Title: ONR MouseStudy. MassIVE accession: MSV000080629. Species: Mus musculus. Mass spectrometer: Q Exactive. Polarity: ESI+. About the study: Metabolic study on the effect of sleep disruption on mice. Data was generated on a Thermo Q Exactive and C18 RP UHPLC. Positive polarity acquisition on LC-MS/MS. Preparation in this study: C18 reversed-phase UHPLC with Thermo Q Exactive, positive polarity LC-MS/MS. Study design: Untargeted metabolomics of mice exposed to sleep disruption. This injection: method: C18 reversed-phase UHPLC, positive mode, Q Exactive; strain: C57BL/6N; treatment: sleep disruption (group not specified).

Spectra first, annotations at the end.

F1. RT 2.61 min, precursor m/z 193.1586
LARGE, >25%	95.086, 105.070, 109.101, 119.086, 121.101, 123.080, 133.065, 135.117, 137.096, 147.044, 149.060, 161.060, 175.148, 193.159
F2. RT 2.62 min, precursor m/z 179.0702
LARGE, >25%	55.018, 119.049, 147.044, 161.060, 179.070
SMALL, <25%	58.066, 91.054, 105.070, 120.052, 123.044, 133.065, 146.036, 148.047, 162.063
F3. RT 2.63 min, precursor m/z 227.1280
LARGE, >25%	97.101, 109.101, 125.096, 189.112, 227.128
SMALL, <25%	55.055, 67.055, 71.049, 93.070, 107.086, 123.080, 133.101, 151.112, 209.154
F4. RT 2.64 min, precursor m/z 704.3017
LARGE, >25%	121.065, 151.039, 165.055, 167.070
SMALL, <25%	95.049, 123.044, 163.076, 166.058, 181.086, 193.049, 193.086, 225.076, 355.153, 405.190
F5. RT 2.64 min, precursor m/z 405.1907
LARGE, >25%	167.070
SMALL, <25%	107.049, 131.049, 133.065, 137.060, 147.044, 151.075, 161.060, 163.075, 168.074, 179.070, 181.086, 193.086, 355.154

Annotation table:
F1 (193.1586): The ion is C13H21O+.
Fragment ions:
- 95.086 C7H11+ loss of C6H10O
- 105.070 C8H9+ loss of C5H12O
- 109.101 C8H13+ loss of C5H8O
- 119.086 C9H11+ loss of C4H10O
- 121.101 C9H13+ loss of C4H8O
- 123.080 C8H11O+ loss of C5H10
- 135.117 C10H15+ loss of C3H6O
- 137.096 C9H13O+ loss of C4H8
- 175.148 C13H19+ loss of H2O
- 193.159 precursor
F2 (179.0702): [M+H]+, C10H10O3, COc1cc(C=CC=O)ccc1O, Coniferyl aldehyde [level 2].
Fragment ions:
- 55.018 C3H3O+
- 91.054 C7H7+ benzyl/tropylium
- 105.070 C8H9+ loss of C2H2O3
- 119.049 C8H7O+ loss of C2H4O2
- 123.044 C7H7O2+ from *c1ccc(O)c(OC)c1
- 133.065 C9H9O+ loss of CH2O2
- 147.044 C9H7O2+ coumaroyl acylium
- 161.060 C10H9O2+ loss of H2O
- 179.070 precursor
F3 (227.1280): The ion is C12H19O4+. Possibly formed in the source.
Fragment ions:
- 55.055 C4H7+
- 67.055 C5H7+
- 71.049 C4H7O+
- 93.070 C7H9+
- 97.101 C7H13+
- 107.086 C8H11+
- 109.101 C8H13+
- 123.080 C8H11O+
- 125.096 C8H13O+
- 133.101 C10H13+ loss of C2H6O4
- 151.112 C10H15O+ loss of C2H4O3
- 189.112 C9H17O4+ loss of C3H2
- 227.128 precursor
F4 (704.3017): Unknown.
F5 (405.1907): The ion is C22H29O7+.
Fragment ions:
- 107.049 C7H7O+
- 131.049 C9H7O+
- 151.075 C9H11O2+
- 161.060 C10H9O2+
- 163.075 C10H11O2+
- 167.070 C9H11O3+
- 179.070 C10H11O3+
- 181.086 C10H13O3+
- 193.086 C11H13O3+
